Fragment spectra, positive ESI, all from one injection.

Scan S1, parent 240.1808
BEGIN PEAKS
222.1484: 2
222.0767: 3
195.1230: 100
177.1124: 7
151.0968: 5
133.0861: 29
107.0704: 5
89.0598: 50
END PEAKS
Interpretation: C10H26NO5+; most likely C10H22O5 as [M+NH4]+. No structure assigned. Likely class: Organooxygen compounds. Estimated probability 0.94. tR 1.7 min.
Chance of each structure for C10H22O5 [M+NH4]+: 43% 3,6,9,12-Tetraoxatetradecan-1-ol, CCOCCOCCOCCOCCO; 57% other

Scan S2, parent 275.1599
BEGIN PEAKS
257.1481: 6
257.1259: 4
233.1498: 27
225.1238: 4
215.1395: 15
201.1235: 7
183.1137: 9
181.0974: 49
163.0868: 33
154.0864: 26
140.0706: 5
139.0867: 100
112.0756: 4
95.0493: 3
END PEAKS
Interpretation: Composition C12H23N2O5+; not identified further. Estimated probability 0.95. tR 1.7 min.

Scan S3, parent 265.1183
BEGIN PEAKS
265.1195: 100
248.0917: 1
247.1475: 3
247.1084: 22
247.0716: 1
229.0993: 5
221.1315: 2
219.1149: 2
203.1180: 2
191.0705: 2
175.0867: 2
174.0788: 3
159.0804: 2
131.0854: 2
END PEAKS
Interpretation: Composition C13H17N2O4+; not identified further. Estimated probability 0.99. tR 1.7 min.

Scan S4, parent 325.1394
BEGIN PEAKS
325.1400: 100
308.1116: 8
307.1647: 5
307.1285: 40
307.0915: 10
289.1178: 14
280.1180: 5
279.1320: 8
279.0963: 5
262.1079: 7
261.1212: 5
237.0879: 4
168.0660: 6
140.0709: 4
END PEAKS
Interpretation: Composition C15H21N2O6+; not identified further. Estimated probability 0.99. tR 1.8 min.

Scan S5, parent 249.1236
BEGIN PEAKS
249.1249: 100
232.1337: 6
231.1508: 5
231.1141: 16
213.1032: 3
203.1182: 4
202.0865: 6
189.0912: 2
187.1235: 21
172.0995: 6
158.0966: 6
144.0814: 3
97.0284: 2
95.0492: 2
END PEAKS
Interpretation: C13H17N2O3+; most likely C13H16N2O3 as [M+H]+. No structure assigned. Estimated probability 0.88. tR 1.8 min.

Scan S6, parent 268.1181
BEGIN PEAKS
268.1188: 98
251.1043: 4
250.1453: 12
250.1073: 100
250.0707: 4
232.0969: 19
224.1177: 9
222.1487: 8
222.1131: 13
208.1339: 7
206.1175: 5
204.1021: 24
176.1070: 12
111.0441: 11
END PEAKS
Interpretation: C13H18NO5+; most likely C13H17NO5 as [M+H]+. No structure assigned. Estimated probability 0.94. tR 1.9 min.

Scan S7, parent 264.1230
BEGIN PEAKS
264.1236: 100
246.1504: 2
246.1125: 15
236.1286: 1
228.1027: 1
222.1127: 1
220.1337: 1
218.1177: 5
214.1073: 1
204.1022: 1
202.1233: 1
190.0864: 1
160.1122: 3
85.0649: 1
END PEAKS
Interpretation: Composition C14H18NO4+; not identified further. Estimated probability 1.00. tR 1.9 min.

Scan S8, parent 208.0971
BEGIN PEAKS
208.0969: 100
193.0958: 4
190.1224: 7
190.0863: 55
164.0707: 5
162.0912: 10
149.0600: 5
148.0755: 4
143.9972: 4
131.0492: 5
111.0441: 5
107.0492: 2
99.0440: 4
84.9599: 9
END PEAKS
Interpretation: C11H14NO3+; most likely C11H13NO3 as [M+H]+. No structure assigned. Estimated probability 0.78. tR 1.9 min.

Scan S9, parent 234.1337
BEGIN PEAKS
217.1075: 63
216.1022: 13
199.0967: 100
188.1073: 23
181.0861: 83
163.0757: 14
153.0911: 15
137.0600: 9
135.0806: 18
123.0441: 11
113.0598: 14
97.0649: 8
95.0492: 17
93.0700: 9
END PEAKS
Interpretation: Composition C10H20NO5+; not identified further. Estimated probability 1.00. tR 2.0 min.

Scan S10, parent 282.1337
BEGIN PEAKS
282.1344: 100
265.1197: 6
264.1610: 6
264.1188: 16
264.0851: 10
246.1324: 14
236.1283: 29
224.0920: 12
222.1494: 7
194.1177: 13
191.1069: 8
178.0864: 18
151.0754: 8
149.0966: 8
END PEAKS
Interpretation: C14H20NO5+; most likely C14H19NO5 as [M+H]+. No structure assigned. Estimated probability 0.94. tR 2.0 min.

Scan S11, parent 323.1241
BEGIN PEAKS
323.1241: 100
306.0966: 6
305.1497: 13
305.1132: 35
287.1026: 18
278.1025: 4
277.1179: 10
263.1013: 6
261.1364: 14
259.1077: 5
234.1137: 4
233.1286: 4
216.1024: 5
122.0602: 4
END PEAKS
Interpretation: Composition C15H19N2O6+; not identified further. Estimated probability 0.99. tR 2.0 min.

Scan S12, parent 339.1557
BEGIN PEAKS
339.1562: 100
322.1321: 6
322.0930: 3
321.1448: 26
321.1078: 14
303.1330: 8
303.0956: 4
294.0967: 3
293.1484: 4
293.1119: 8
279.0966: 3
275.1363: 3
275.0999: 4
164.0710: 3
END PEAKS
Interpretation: Composition C16H23N2O6+; not identified further. Estimated probability 0.94. tR 2.1 min.

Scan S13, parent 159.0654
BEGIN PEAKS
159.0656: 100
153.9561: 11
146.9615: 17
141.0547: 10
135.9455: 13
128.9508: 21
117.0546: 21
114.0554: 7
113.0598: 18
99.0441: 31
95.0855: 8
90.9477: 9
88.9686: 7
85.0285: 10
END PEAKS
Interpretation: Composition C7H11O4+; not identified further. Possibly formed in the source. Estimated probability 0.97. tR 2.1 min.

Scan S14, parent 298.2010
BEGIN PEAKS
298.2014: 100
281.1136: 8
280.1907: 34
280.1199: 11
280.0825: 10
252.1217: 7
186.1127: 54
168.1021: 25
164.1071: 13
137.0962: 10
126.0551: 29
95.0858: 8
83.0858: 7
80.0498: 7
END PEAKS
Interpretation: Composition C16H28NO4+; not identified further. Estimated probability 1.00. tR 2.1 min.

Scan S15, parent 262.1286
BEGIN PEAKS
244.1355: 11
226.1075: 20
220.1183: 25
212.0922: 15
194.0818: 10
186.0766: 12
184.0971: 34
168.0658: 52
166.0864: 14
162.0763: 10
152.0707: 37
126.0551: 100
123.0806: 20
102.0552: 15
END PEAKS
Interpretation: Composition C11H20NO6+; not identified further. Estimated probability 1.00. tR 2.1 min.

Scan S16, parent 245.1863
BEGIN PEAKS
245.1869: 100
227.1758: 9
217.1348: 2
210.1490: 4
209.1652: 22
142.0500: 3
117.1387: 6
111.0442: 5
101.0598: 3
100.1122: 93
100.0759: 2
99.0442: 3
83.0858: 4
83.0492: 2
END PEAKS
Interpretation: C12H25N2O3+; most likely C12H24N2O3 as [M+H]+. No structure assigned. Estimated probability 0.97. tR 2.1 min.
Chance of each structure for C12H24N2O3 [M+H]+: 22% 6-(6-aminohexylamino)-6-oxohexanoic acid, NCCCCCCNC(=O)CCCCC(=O)O (in silico); 78% other

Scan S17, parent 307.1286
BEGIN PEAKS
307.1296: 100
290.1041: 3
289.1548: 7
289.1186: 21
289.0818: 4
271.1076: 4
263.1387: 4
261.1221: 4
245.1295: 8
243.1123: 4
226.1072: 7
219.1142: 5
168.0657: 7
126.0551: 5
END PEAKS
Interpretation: Ion formula probably C15H19N2O5+. Possibly formed in the source. Estimated probability 0.86. tR 2.1 min.

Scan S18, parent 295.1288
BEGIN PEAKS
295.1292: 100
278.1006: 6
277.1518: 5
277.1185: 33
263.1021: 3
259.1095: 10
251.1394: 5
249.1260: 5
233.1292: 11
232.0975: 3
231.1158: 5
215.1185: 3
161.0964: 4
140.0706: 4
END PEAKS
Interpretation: Composition C14H19N2O5+; not identified further. Estimated probability 1.00. tR 2.2 min.

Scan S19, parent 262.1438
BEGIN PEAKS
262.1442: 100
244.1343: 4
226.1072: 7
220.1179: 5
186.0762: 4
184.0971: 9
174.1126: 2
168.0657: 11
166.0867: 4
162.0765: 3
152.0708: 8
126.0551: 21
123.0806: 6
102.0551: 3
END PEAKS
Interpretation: Composition C15H20NO3+; not identified further. Estimated probability 0.91. tR 2.2 min.

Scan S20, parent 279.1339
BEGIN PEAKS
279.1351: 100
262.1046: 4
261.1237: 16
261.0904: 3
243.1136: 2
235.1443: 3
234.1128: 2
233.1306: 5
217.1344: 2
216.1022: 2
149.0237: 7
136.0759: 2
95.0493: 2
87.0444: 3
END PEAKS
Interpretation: Composition C14H19N2O4+; not identified further. Estimated probability 0.95. tR 2.2 min.

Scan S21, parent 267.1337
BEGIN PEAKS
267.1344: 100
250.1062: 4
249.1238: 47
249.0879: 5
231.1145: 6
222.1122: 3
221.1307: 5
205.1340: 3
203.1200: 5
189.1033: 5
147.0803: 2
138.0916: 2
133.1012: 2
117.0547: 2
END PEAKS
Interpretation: C13H19N2O4+; most likely C13H18N2O4 as [M+H]+. No structure assigned. Estimated probability 0.76. tR 2.2 min.

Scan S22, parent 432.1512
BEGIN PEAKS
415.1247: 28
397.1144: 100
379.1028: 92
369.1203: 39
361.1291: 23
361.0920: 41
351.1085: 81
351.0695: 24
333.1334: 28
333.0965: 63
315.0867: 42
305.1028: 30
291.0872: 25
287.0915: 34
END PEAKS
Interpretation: C18H26NO11+; most likely C18H22O11 as [M+NH4]+. No structure assigned. Estimated probability 0.95. tR 2.2 min.

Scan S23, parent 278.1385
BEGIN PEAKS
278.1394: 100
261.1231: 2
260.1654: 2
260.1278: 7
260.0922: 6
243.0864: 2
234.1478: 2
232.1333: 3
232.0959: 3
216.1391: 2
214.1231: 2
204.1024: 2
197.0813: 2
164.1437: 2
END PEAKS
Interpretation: Composition C15H20NO4+; not identified further. Estimated probability 0.96. tR 2.2 min.

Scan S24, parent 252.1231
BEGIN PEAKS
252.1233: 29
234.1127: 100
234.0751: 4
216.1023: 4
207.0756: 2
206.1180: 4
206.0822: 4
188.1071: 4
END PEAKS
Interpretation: C13H18NO4+; most likely C13H17NO4 as [M+H]+. No structure assigned. Estimated probability 0.96. tR 2.2 min.

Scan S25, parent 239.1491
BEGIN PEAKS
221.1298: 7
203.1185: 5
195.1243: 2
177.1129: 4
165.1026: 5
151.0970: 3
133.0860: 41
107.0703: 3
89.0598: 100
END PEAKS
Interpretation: Composition C10H23O6+; not identified further. Likely class: Organooxygen compounds. Possibly formed in the source. Estimated probability 1.00. tR 2.3 min.

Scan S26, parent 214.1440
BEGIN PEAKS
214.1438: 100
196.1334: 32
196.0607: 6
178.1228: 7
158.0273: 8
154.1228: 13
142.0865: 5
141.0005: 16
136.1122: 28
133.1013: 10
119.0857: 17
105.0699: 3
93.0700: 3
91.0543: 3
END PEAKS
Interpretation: C11H20NO3+; most likely C11H19NO3 as [M+H]+. No structure assigned. Estimated probability 0.86. tR 2.3 min.

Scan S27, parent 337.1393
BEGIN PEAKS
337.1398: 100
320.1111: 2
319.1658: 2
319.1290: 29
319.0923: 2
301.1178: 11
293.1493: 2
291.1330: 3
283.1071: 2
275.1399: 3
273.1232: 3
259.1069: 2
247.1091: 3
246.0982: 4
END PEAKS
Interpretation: C16H21N2O6+; most likely C16H20N2O6 as [M+H]+. No structure assigned. Estimated probability 0.77. tR 2.3 min.

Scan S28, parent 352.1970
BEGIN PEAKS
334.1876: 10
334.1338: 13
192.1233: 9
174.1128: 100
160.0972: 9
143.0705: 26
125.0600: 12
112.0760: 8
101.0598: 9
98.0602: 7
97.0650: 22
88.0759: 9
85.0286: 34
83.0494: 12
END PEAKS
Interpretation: Ion formula probably C15H30NO8+. Estimated probability 0.90. tR 2.3 min.

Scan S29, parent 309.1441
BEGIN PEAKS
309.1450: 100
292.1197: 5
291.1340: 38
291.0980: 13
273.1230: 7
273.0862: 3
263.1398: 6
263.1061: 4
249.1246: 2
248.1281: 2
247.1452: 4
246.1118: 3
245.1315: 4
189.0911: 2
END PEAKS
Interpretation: Composition C15H21N2O5+; not identified further. Estimated probability 0.99. tR 2.3 min.

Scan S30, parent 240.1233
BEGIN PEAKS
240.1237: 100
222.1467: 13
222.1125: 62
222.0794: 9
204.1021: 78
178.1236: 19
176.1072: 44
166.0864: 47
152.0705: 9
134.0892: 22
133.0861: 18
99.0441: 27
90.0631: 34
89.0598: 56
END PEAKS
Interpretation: C12H18NO4+; most likely C12H17NO4 as [M+H]+. No structure assigned. Estimated probability 0.98. tR 2.3 min.

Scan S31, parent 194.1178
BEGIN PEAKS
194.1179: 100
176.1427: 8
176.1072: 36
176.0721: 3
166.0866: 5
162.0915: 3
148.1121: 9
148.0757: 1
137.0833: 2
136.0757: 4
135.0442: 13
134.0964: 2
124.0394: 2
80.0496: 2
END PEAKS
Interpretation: Composition C11H16NO2+; not identified further. Estimated probability 1.00. tR 2.4 min.

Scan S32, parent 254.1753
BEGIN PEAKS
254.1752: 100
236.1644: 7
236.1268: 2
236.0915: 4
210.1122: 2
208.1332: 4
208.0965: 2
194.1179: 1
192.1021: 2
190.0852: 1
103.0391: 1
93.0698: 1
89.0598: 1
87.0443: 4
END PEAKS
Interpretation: Composition C14H24NO3+; not identified further. Estimated probability 0.94. tR 2.4 min.

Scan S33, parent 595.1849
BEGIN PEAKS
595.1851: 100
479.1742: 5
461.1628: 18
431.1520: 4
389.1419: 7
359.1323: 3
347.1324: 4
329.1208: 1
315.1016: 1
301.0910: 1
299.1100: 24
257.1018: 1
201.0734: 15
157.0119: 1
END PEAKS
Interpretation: C22H36NaO17+; most likely C22H36O17 as [M+Na]+. No structure assigned. Likely class: Organooxygen compounds. Estimated probability 0.96. tR 2.4 min.

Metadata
Organism listed for the study: Coral reef
Preparation in this study: Solid-phase extraction of dissolved organic matter from seawater incubations; LC-MS/MS on Q Exactive; feature-based molecular networking with MZmine2.
Setting: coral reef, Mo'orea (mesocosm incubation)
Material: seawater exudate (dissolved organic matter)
Project: IIN - Coral Reef Metabolites Moorea
